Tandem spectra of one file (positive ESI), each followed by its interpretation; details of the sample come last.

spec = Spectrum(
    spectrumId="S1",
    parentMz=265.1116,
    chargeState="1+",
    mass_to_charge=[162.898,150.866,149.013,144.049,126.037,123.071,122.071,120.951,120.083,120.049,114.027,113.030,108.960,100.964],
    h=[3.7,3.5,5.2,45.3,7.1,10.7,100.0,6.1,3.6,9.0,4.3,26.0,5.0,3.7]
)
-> The ion is C12H17N4OS+. Likely class: Diazines. Confidence 1.00. tR 1.4 min.
Fragment ions: 122.071: C6H8N3+; 126.037: C6H8NS+; 144.049: C6H10NOS+

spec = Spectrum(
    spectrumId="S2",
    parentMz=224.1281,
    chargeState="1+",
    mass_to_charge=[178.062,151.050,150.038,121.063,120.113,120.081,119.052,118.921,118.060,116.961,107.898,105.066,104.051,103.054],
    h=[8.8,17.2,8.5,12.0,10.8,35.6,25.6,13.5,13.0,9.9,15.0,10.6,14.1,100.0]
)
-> The ion is C12H18NO3+. Confidence 0.98. tR 2.1 min.
Fragment ions: 103.054: C8H7+; 120.081: C8H10N+

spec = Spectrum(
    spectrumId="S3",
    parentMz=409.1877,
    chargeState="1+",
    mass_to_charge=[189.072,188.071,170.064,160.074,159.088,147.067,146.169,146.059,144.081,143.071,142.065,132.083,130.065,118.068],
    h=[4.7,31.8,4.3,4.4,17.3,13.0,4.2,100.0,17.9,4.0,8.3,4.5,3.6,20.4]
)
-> The ion is C22H25N4O4+. Confidence 0.94. tR 2.2 min.
Fragment ions: 142.065: C10H8N+; 144.081: C10H10N+; 146.059: C7H6N4+•; 147.067: C7H7N4+; 159.088: C5H11N4O2+; 188.071: C11H10NO2+
Candidates for C11H12N2O2 [2M+H]+, with the chance of each: Tryptophan, NC(Cc1c[nH]c2ccccc12)C(=O)O, p=30%; something else, p=70%

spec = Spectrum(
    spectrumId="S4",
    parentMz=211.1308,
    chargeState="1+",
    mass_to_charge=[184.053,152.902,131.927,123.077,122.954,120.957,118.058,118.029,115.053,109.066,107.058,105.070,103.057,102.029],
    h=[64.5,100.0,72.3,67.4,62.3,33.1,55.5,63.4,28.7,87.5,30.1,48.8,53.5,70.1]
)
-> No confident match or formula. tR 6.3 min.

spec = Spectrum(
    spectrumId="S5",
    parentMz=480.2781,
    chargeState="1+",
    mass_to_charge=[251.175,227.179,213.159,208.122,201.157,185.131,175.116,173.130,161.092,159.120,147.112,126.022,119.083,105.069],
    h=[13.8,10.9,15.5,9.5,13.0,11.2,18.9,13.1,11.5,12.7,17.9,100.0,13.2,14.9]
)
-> The ion is C26H42NO5S+. Likely class: Steroids and steroid derivatives. Confidence 0.99. tR 15.6 min.
Fragment ions: 105.069: C8H9+; 126.022: C2H8NO3S+; 159.120: C9H19S+; 175.116: C9H19OS+; 227.179: C17H23+

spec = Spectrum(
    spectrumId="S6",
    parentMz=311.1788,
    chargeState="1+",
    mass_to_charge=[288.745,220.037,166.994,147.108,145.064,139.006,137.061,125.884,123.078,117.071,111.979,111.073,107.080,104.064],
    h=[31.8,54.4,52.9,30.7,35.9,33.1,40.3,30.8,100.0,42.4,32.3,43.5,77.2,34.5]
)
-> Not annotated. tR 16.0 min.

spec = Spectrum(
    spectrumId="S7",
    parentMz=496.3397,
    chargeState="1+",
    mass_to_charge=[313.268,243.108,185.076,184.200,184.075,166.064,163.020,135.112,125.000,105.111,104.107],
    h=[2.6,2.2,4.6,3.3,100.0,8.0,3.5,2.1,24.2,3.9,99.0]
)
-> The ion is C24H51NO7P+. Likely class: Glycerophospholipids. Confidence 1.00. tR 33.3 min.
Fragment ions: 104.107: C5H14NO+; 125.000: C2H6O4P+; 184.075: C12H10NO+

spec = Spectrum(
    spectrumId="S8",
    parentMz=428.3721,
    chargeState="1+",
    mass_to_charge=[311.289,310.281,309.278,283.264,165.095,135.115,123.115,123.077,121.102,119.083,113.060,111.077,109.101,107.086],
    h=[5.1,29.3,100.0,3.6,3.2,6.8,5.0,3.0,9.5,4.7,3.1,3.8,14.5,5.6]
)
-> The ion is C25H50NO4+. Confidence 0.99. tR 34.5 min.
Fragment ions: 107.086: C8H11+; 109.101: C8H13+; 121.102: C9H13+; 309.278: C20H37O2+

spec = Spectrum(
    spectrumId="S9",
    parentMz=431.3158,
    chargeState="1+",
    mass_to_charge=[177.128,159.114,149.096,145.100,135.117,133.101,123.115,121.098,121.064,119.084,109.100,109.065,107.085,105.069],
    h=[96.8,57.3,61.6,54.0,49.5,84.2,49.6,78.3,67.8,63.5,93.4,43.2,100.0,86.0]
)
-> The ion is C27H43O4+. Confidence 0.99. tR 34.8 min.
Fragment ions: 105.069: C8H9+; 107.085: C8H11+; 109.065: C7H9O+; 109.100: C8H13+; 121.064: C8H9O+; 133.101: C10H13+; 135.117: C10H15+; 145.100: C11H13+; 149.096: C10H13O+; 177.128: C12H17O+

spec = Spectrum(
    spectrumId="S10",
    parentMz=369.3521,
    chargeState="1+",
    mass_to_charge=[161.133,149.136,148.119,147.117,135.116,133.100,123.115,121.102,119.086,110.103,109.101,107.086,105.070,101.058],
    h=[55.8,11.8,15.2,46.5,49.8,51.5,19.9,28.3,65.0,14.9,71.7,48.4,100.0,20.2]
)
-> The ion is C27H45+. Likely class: Steroids and steroid derivatives. Confidence 1.00. tR 35.0 min.
Fragment ions: 105.070: C8H9+; 107.086: C8H11+; 109.101: C8H13+; 119.086: C9H11+; 133.100: C10H13+; 135.116: C10H15+; 147.117: C11H15+; 161.133: C12H17+

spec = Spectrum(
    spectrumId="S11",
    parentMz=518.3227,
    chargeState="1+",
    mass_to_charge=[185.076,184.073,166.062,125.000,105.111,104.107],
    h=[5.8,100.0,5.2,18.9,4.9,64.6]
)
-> Level 3: LPC 18:3 | C26H48NO7P | [M+H]+. The chain is known only by its carbons and double bonds. tR 35.1 min.
Fragment ions: 104.107: C5H14NO+; 125.000: C2H6O4P+; 166.062: C5H13NO3P+; 184.073: C5H15NO4P+

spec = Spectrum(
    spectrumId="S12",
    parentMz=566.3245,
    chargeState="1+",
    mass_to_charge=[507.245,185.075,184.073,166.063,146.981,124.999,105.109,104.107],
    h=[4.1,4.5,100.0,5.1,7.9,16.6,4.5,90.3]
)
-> The ion is C28H50NNaO7P+. Likely class: Glycerophospholipids. Confidence 1.00. tR 35.5 min.
Fragment ions: 104.107: C5H14NO+; 146.981: C2H5NaO4P+

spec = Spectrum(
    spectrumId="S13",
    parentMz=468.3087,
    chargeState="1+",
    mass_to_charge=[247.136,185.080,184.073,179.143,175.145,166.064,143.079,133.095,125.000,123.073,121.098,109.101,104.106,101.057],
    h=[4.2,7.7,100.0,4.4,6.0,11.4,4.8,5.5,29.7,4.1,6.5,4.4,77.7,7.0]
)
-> Lipid: LPC 14:0 (C22H46NO7P, [M+H]+). tR 35.5 min.
Fragment ions: 104.106: C5H14NO+; 109.101: C8H13+; 125.000: C2H6O4P+; 179.143: C12H19O+; 184.073: C5H15NO4P+

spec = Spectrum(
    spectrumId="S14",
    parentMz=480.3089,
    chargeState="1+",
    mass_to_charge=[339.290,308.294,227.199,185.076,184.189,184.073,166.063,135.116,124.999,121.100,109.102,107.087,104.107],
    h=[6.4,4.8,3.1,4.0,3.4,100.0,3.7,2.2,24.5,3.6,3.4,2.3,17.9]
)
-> The ion is C23H47NO7P+. Likely class: Glycerophospholipids. Confidence 1.00. tR 35.7 min.
Fragment ions: 104.107: C5H14NO+; 124.999: C2H6O4P+; 184.073: C5H15NO4P+; 308.294: C20H38NO+; 339.290: C21H39O3+

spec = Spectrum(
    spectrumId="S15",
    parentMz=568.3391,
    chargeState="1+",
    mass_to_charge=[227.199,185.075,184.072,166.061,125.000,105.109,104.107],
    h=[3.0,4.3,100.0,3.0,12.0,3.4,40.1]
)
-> Lipid: LPC 22:6 (C30H50NO7P, [M+H]+). tR 35.7 min.
Fragment ions: 104.107: C5H14NO+; 125.000: C2H6O4P+; 184.072: C5H15NO4P+

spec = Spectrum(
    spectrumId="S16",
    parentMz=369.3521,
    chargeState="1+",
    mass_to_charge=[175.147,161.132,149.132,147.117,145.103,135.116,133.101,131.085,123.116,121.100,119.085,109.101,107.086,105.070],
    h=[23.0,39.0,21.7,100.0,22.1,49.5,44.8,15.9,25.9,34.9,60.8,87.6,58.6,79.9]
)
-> The ion is C27H45+. Likely class: Steroids and steroid derivatives. Confidence 1.00. tR 35.9 min.
Fragment ions: 105.070: C8H9+; 107.086: C8H11+; 109.101: C8H13+; 119.085: C9H11+; 123.116: C9H15+; 131.085: C10H11+; 133.101: C10H13+; 135.116: C10H15+; 147.117: C11H15+; 149.132: C11H17+; 161.132: C12H17+; 175.147: C13H19+

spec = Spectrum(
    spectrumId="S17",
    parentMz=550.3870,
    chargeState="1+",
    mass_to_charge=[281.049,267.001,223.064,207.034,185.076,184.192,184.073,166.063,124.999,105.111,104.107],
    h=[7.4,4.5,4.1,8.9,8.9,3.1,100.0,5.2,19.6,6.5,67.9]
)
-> LPC 20:1, C28H56NO7P, [M+H]+; lysophosphatidylcholine by its class-specific fragments. tR 36.0 min.
Fragment ions: 104.107: C5H14NO+; 124.999: C2H6O4P+; 166.063: C5H13NO3P+; 184.073: C5H15NO4P+

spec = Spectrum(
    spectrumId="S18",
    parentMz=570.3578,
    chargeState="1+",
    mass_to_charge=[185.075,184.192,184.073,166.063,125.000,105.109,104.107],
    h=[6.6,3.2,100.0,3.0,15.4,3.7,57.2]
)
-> LPC 22:5, C30H52NO7P, [M+H]+; lysophosphatidylcholine by its class-specific fragments. Double-bond position and branching are not determined. tR 36.2 min.
Fragment ions: 104.107: C5H14NO+; 125.000: C2H6O4P+; 184.073: C5H15NO4P+

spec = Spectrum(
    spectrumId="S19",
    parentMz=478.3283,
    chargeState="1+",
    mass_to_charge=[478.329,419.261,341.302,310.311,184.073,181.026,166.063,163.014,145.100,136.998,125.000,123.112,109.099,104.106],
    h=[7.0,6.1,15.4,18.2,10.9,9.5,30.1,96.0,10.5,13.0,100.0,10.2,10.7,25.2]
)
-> The ion is C24H49NO6P+. Likely class: Glycerophospholipids. Confidence 0.97. tR 36.9 min.
Fragment ions: 104.106: C5H14NO+; 125.000: C2H6O4P+; 145.100: C11H13+; 166.063: C5H13NO3P+; 181.026: C5H10O5P+; 184.073: C5H15NO4P+; 310.311: C20H40NO+; 478.329: C24H49NO6P+ precursor

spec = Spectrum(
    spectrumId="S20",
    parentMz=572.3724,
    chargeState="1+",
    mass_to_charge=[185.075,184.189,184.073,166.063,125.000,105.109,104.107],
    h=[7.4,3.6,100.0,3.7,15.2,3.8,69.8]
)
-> Level 3: LPC 22:4 | C30H54NO7P | [M+H]+. tR 37.0 min.
Fragment ions: 104.107: C5H14NO+; 125.000: C2H6O4P+; 184.073: C5H15NO4P+

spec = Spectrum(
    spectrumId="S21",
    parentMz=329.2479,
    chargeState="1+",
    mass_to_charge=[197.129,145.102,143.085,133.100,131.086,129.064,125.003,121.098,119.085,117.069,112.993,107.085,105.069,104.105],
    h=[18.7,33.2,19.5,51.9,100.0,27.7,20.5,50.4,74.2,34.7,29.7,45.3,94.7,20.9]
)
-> The ion is C22H33O2+. Confidence 0.99. tR 37.2 min.
Fragment ions: 105.069: C8H9+; 107.085: C8H11+; 119.085: C9H11+; 131.086: C10H11+; 133.100: C10H13+; 143.085: C11H11+; 145.102: C11H13+

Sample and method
Mass spectrometer: 6530 QTOF/MS
Sample metadata: run type: blank
Title: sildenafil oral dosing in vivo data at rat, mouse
